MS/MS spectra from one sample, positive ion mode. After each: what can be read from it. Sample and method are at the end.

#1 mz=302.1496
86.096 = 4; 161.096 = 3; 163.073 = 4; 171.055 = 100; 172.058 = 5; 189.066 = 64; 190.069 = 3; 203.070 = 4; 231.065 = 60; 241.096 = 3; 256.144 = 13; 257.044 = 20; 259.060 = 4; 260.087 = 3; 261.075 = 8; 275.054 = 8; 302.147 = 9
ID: C16H20N3O3+; most likely C16H19N3O3 as [M+H]+. No structure assigned. Likely class: Carboxylic acids and derivatives. tR 3.8 min.
Peak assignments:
- m/z 302.147 C16H20N3O3+ (precursor)
- m/z 256.144 C15H18N3O+
- m/z 203.070 C12H11O3+
- m/z 189.066 C10H9N2O2+
- m/z 171.055 C10H7N2O+

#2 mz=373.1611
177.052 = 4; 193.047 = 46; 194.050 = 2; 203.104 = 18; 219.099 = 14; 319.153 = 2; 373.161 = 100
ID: C19H26NaO6+; most likely C19H26O6 as [M+Na]+. No structure assigned. tR 3.8 min.
Peak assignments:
- m/z 373.161 C19H26NaO6+ (precursor)
- m/z 319.153 C18H23O5+
- m/z 219.099 C11H16NaO3+
- m/z 203.104 C11H16NaO2+
- m/z 193.047 C8H10NaO4+
- m/z 177.052 C8H10NaO3+

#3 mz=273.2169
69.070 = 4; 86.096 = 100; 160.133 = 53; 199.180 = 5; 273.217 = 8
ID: C14H29N2O3+; most likely C14H28N2O3 as [M+H]+. No structure assigned. Likely class: Carboxylic acids and derivatives. tR 3.8 min.
Peak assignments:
- m/z 273.217 C14H29N2O3+ (precursor)
- m/z 199.180 C11H23N2O+
- m/z 160.133 C8H18NO2+
- m/z 86.096 C5H12N+
- m/z 69.070 C5H9+

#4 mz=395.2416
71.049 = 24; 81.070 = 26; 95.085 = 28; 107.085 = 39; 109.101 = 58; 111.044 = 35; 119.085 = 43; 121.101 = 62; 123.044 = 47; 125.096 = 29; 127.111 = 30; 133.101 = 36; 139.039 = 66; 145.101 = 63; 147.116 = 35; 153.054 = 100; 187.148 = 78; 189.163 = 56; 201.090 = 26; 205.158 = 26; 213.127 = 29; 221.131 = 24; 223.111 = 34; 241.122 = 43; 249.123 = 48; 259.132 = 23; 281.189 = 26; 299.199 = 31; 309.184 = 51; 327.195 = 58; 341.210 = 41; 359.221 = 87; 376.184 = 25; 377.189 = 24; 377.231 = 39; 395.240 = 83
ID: The ion is C22H35O6+. Likely class: Prenol lipids. tR 3.8 min.
Peak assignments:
- m/z 395.240 C22H35O6+ (precursor)
- m/z 377.231 C22H33O5+
- m/z 359.221 C22H31O4+
- m/z 341.210 C22H29O3+
- m/z 327.195 C21H27O3+
- m/z 309.184 C21H25O2+
- m/z 299.199 C20H27O2+
- m/z 281.189 C20H25O+
- m/z 213.127 C15H17O+
- m/z 205.158 C14H21O+
- m/z 201.090 C13H13O2+
- m/z 189.163 C14H21+
- m/z 187.148 C14H19+
- m/z 153.054 C8H9O3+
- m/z 147.116 C11H15+
- m/z 145.101 C11H13+
- m/z 139.039 C7H7O3+
- m/z 133.101 C10H13+
- m/z 127.111 C8H15O+
- m/z 125.096 C8H13O+
- m/z 123.044 C7H7O2+
- m/z 119.085 C9H11+
- m/z 111.044 C6H7O2+
- m/z 109.101 C8H13+
- m/z 107.085 C8H11+
- m/z 95.085 C7H11+
- m/z 81.070 C6H9+
- m/z 71.049 C4H7O+

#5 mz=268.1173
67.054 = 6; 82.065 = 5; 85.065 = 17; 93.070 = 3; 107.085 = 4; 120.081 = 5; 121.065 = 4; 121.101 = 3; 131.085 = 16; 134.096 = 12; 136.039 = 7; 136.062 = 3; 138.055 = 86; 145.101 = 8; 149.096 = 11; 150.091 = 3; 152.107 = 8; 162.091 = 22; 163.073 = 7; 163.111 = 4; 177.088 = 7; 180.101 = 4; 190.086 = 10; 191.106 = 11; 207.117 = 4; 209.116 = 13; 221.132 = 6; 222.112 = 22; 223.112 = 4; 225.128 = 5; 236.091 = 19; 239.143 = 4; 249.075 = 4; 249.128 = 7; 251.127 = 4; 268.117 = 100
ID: Ion formula probably C13H18NO5+. tR 3.8 min.
Peak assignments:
- m/z 268.117 C13H18NO5+ (precursor)
- m/z 236.091 C12H14NO4+
- m/z 222.112 C12H16NO3+
- m/z 209.116 C12H17O3+
- m/z 191.106 C12H15O2+
- m/z 190.086 C11H12NO2+
- m/z 180.101 C10H14NO2+
- m/z 163.111 C11H15O+
- m/z 162.091 C10H12NO+
- m/z 152.107 C9H14NO+
- m/z 149.096 C10H13O+
- m/z 145.101 C11H13+
- m/z 138.055 C7H8NO2+
- m/z 136.039 C7H6NO2+
- m/z 134.096 C9H12N+
- m/z 131.085 C10H11+
- m/z 121.065 C8H9O+
- m/z 120.081 C8H10N+
- m/z 107.085 C8H11+
- m/z 85.065 C5H9O+
- m/z 82.065 C5H8N+
- m/z 67.054 C5H7+

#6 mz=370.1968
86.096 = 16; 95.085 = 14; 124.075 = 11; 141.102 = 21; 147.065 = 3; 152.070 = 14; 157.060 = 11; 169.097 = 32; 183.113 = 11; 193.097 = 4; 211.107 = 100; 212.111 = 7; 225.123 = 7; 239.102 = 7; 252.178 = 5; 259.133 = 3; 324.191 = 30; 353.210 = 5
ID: C17H28N3O6+; most likely C17H27N3O6 as [M+H]+. No structure assigned. Likely class: Carboxylic acids and derivatives. tR 3.9 min.
Peak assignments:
- m/z 324.191 C16H26N3O4+
- m/z 239.102 C11H15N2O4+
- m/z 225.123 C11H17N2O3+
- m/z 211.107 C10H15N2O3+
- m/z 183.113 C9H15N2O2+
- m/z 169.097 C8H13N2O2+
- m/z 157.060 C6H9N2O3+
- m/z 152.070 C8H10NO2+
- m/z 141.102 C7H13N2O+
- m/z 124.075 C7H10NO+
- m/z 95.085 C7H11+
- m/z 86.096 C5H12N+

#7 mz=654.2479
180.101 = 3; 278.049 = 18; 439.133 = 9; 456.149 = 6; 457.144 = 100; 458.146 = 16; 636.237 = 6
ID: Formula C28H34F3N7O8 ([M+H]+), rings plus double bonds: 14. No structure assigned. tR 3.9 min.
Peak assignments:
- m/z 636.237 C28H33F3N7O7+

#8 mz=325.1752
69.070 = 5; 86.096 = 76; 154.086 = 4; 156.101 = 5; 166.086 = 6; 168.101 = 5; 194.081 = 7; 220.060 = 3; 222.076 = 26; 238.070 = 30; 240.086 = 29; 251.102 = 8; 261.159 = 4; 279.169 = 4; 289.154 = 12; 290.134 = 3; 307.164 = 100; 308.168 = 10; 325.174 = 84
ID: C16H25N2O5+; most likely C16H24N2O5 as [M+H]+. No structure assigned. tR 4.0 min.
Peak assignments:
- m/z 325.174 C16H25N2O5+ (precursor)
- m/z 307.164 C16H23N2O4+
- m/z 289.154 C16H21N2O3+
- m/z 279.169 C15H23N2O3+
- m/z 251.102 C12H15N2O4+
- m/z 240.086 C11H14NO5+
- m/z 238.070 C11H12NO5+
- m/z 222.076 C11H12NO4+
- m/z 194.081 C10H12NO3+
- m/z 168.101 C9H14NO2+
- m/z 166.086 C9H12NO2+
- m/z 156.101 C8H14NO2+
- m/z 86.096 C5H12N+
- m/z 69.070 C5H9+

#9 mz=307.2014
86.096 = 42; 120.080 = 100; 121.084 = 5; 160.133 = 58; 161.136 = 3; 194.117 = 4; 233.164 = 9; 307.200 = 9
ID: C17H27N2O3+; most likely C17H26N2O3 as [M+H]+. No structure assigned. Likely class: Carboxylic acids and derivatives. tR 4.0 min.
Peak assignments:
- m/z 307.200 C17H27N2O3+ (precursor)
- m/z 233.164 C14H21N2O+
- m/z 194.117 C11H16NO2+
- m/z 160.133 C8H18NO2+
- m/z 120.080 C8H10N+
- m/z 86.096 C5H12N+
Ranked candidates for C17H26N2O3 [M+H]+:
- CCOC(=O)C(CC(C)C)NC(=O)C(N)Cc1ccccc1 (in silico): 20%
- not listed: 80%

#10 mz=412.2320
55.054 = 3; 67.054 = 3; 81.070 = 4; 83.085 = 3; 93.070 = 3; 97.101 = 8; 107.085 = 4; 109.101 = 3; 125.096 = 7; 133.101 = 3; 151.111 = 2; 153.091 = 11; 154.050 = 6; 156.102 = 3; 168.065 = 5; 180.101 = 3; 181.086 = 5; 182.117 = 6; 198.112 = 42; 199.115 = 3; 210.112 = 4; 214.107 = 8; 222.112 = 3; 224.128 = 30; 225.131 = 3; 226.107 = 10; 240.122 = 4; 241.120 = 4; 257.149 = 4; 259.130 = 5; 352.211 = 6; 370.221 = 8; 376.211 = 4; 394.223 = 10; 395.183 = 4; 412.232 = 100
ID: The ion is C21H34NO7+. tR 4.2 min.
Peak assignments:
- m/z 412.232 C21H34NO7+ (precursor)
- m/z 394.223 C21H32NO6+
- m/z 376.211 C21H30NO5+
- m/z 370.221 C19H32NO6+
- m/z 352.211 C19H30NO5+
- m/z 240.122 C12H18NO4+
- m/z 226.107 C11H16NO4+
- m/z 224.128 C12H18NO3+
- m/z 222.112 C12H16NO3+
- m/z 214.107 C10H16NO4+
- m/z 210.112 C11H16NO3+
- m/z 198.112 C10H16NO3+
- m/z 182.117 C10H16NO2+
- m/z 181.086 C10H13O3+
- m/z 180.101 C10H14NO2+
- m/z 168.065 C8H10NO3+
- m/z 156.102 C8H14NO2+
- m/z 154.050 C7H8NO3+
- m/z 153.091 C9H13O2+
- m/z 151.111 C10H15O+
- m/z 133.101 C10H13+
- m/z 125.096 C8H13O+
- m/z 109.101 C8H13+
- m/z 107.085 C8H11+
- m/z 97.101 C7H13+
- m/z 93.070 C7H9+
- m/z 83.085 C6H11+
- m/z 81.070 C6H9+
- m/z 67.054 C5H7+
- m/z 55.054 C4H7+

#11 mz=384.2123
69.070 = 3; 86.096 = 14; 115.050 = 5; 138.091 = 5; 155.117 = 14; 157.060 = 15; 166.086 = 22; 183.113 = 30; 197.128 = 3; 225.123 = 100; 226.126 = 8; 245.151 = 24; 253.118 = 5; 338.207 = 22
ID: Ion C18H30N3O6+; neutral C18H29N3O6, RDBE 6; structure open. tR 4.2 min.
Peak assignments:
- m/z 338.207 C17H28N3O4+
- m/z 253.118 C12H17N2O4+
- m/z 225.123 C11H17N2O3+
- m/z 183.113 C9H15N2O2+
- m/z 166.086 C9H12NO2+
- m/z 157.060 C6H9N2O3+
- m/z 155.117 C8H15N2O+
- m/z 138.091 C8H12NO+
- m/z 115.050 C4H7N2O2+
- m/z 86.096 C5H12N+

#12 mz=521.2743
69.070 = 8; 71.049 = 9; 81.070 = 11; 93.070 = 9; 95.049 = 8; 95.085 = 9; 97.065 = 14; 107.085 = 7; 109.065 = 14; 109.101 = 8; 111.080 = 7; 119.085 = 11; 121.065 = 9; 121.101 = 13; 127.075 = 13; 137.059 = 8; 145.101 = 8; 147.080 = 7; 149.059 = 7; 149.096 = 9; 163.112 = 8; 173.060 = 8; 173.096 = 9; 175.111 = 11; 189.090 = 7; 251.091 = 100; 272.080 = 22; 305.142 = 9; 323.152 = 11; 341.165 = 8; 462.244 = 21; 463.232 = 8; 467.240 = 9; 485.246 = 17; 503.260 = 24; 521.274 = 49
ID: The ion is C28H41O9+. tR 4.4 min.
Peak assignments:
- m/z 521.274 C28H41O9+ (precursor)
- m/z 463.232 C25H35O8+
- m/z 251.091 C13H15O5+
- m/z 189.090 C12H13O2+
- m/z 175.111 C12H15O+
- m/z 173.096 C12H13O+
- m/z 173.060 C11H9O2+
- m/z 163.112 C11H15O+
- m/z 149.096 C10H13O+
- m/z 149.059 C9H9O2+
- m/z 147.080 C10H11O+
- m/z 145.101 C11H13+
- m/z 137.059 C8H9O2+
- m/z 127.075 C7H11O2+
- m/z 121.065 C8H9O+
- m/z 119.085 C9H11+
- m/z 111.080 C7H11O+
- m/z 109.101 C8H13+
- m/z 109.065 C7H9O+
- m/z 107.085 C8H11+
- m/z 97.065 C6H9O+
- m/z 95.085 C7H11+
- m/z 95.049 C6H7O+
- m/z 93.070 C7H9+
- m/z 81.070 C6H9+
- m/z 71.049 C4H7O+
- m/z 69.070 C5H9+

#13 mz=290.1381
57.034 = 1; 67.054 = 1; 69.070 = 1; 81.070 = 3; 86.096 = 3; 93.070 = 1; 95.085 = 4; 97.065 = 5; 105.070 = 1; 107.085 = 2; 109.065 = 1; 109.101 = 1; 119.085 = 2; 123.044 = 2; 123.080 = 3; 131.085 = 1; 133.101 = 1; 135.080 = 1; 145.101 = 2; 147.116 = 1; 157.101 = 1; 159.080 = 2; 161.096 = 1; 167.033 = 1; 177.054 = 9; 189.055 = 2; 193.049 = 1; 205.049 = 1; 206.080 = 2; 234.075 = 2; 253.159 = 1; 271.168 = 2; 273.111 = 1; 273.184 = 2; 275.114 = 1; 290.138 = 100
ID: The ion is C16H20NO4+. tR 4.6 min.
Peak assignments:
- m/z 290.138 C16H20NO4+ (precursor)
- m/z 275.114 C15H17NO4+•
- m/z 273.111 C16H17O4+
- m/z 234.075 C12H12NO4+
- m/z 206.080 C11H12NO3+
- m/z 205.049 C11H9O4+
- m/z 193.049 C10H9O4+
- m/z 189.055 C11H9O3+
- m/z 177.054 C10H9O3+
- m/z 167.033 C8H7O4+
- m/z 161.096 C11H13O+
- m/z 159.080 C11H11O+
- m/z 157.101 C12H13+
- m/z 147.116 C11H15+
- m/z 145.101 C11H13+
- m/z 135.080 C9H11O+
- m/z 133.101 C10H13+
- m/z 131.085 C10H11+
- m/z 123.080 C8H11O+
- m/z 123.044 C7H7O2+
- m/z 119.085 C9H11+
- m/z 109.101 C8H13+
- m/z 109.065 C7H9O+
- m/z 107.085 C8H11+
- m/z 105.070 C8H9+
- m/z 97.065 C6H9O+
- m/z 95.085 C7H11+
- m/z 93.070 C7H9+
- m/z 86.096 C5H12N+
- m/z 81.070 C6H9+
- m/z 69.070 C5H9+
- m/z 67.054 C5H7+
- m/z 57.034 C3H5O+

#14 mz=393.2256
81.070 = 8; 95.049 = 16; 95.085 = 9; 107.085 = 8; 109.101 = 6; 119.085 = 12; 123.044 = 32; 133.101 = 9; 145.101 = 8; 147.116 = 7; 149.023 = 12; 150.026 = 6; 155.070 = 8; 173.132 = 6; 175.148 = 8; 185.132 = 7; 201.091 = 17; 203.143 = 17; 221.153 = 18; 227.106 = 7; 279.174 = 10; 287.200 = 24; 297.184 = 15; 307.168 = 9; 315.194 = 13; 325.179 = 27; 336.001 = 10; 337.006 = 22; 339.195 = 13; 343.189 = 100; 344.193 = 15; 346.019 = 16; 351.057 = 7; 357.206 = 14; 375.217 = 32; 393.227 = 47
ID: The ion is C22H33O6+. Likely class: Prenol lipids. tR 4.6 min.
Peak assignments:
- m/z 393.227 C22H33O6+ (precursor)
- m/z 375.217 C22H31O5+
- m/z 357.206 C22H29O4+
- m/z 343.189 C21H27O4+
- m/z 339.195 C22H27O3+
- m/z 325.179 C21H25O3+
- m/z 315.194 C20H27O3+
- m/z 307.168 C21H23O2+
- m/z 297.184 C20H25O2+
- m/z 287.200 C19H27O2+
- m/z 279.174 C20H23O+
- m/z 221.153 C14H21O2+
- m/z 203.143 C14H19O+
- m/z 201.091 C13H13O2+
- m/z 185.132 C14H17+
- m/z 175.148 C13H19+
- m/z 173.132 C13H17+
- m/z 155.070 C8H11O3+
- m/z 149.023 C8H5O3+
- m/z 147.116 C11H15+
- m/z 145.101 C11H13+
- m/z 133.101 C10H13+
- m/z 123.044 C7H7O2+
- m/z 119.085 C9H11+
- m/z 109.101 C8H13+
- m/z 107.085 C8H11+
- m/z 95.085 C7H11+
- m/z 95.049 C6H7O+
- m/z 81.070 C6H9+

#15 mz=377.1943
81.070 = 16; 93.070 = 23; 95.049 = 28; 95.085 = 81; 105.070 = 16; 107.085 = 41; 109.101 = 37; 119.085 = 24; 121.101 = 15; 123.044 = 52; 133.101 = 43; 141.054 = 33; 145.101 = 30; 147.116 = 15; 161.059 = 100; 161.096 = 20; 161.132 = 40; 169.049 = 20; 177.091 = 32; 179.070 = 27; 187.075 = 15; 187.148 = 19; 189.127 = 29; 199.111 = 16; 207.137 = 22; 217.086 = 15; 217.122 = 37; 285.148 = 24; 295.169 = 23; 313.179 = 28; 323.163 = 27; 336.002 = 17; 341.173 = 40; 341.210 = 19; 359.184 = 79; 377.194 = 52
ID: The ion is C21H29O6+. tR 4.6 min.
Peak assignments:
- m/z 377.194 C21H29O6+ (precursor)
- m/z 359.184 C21H27O5+
- m/z 341.173 C21H25O4+
- m/z 323.163 C21H23O3+
- m/z 313.179 C20H25O3+
- m/z 295.169 C20H23O2+
- m/z 285.148 C18H21O3+
- m/z 217.122 C14H17O2+
- m/z 217.086 C13H13O3+
- m/z 207.137 C13H19O2+
- m/z 199.111 C14H15O+
- m/z 189.127 C13H17O+
- m/z 187.148 C14H19+
- m/z 187.075 C12H11O2+
- m/z 179.070 C10H11O3+
- m/z 177.091 C11H13O2+
- m/z 169.049 C8H9O4+
- m/z 161.132 C12H17+
- m/z 161.096 C11H13O+
- m/z 161.059 C10H9O2+
- m/z 147.116 C11H15+
- m/z 145.101 C11H13+
- m/z 141.054 C7H9O3+
- m/z 133.101 C10H13+
- m/z 123.044 C7H7O2+
- m/z 119.085 C9H11+
- m/z 109.101 C8H13+
- m/z 107.085 C8H11+
- m/z 105.070 C8H9+
- m/z 95.085 C7H11+
- m/z 95.049 C6H7O+
- m/z 93.070 C7H9+
- m/z 81.070 C6H9+

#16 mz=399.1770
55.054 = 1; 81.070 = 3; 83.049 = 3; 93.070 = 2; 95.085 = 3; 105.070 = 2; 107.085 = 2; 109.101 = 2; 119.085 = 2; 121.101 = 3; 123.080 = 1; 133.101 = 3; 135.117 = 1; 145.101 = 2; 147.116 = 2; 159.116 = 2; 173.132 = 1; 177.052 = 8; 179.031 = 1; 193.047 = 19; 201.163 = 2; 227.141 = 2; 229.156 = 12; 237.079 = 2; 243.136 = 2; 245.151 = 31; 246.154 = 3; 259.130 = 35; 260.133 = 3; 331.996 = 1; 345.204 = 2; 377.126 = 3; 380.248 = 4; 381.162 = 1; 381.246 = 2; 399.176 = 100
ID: C21H28NaO6+; most likely C21H28O6 as [M+Na]+. No structure assigned. tR 4.6 min.
Peak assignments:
- m/z 399.176 C21H28NaO6+ (precursor)
- m/z 259.130 C14H20NaO3+
- m/z 245.151 C14H22NaO2+
- m/z 229.156 C14H22NaO+
- m/z 227.141 C14H20NaO+
- m/z 201.163 C15H21+
- m/z 193.047 C8H10NaO4+
- m/z 177.052 C8H10NaO3+
- m/z 159.116 C12H15+
- m/z 147.116 C11H15+
- m/z 145.101 C11H13+
- m/z 135.117 C10H15+
- m/z 133.101 C10H13+
- m/z 119.085 C9H11+
- m/z 109.101 C8H13+
- m/z 107.085 C8H11+
- m/z 105.070 C8H9+
- m/z 95.085 C7H11+
- m/z 93.070 C7H9+
- m/z 83.049 C5H7O+
- m/z 81.070 C6H9+
- m/z 55.054 C4H7+

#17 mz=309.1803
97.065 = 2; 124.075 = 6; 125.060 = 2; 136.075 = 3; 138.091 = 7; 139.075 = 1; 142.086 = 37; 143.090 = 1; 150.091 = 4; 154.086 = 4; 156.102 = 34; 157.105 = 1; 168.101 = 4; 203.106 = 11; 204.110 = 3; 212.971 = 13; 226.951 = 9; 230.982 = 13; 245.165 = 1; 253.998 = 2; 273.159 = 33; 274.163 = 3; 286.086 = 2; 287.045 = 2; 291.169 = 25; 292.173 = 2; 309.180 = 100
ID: Ion formula probably C16H25N2O4+. tR 4.6 min.
Peak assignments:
- m/z 309.180 C16H25N2O4+ (precursor)
- m/z 291.169 C16H23N2O3+
- m/z 273.159 C16H21N2O2+
- m/z 203.106 C13H15O2+
- m/z 168.101 C9H14NO2+
- m/z 156.102 C8H14NO2+
- m/z 154.086 C8H12NO2+
- m/z 150.091 C9H12NO+
- m/z 142.086 C7H12NO2+
- m/z 138.091 C8H12NO+
- m/z 136.075 C8H10NO+
- m/z 125.060 C7H9O2+
- m/z 124.075 C7H10NO+
- m/z 97.065 C6H9O+

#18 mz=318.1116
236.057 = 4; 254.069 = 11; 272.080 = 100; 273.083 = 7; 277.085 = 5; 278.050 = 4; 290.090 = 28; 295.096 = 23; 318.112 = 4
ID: No annotation. tR 4.8 min.

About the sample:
Organism: Alternaria
MS platform: Q Exactive
Sample: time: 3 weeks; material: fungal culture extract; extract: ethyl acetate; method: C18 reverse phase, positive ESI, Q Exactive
Data set: Chemical and Genetic Fungal Diversity
Keywords: LCMS, ALTERNARIA
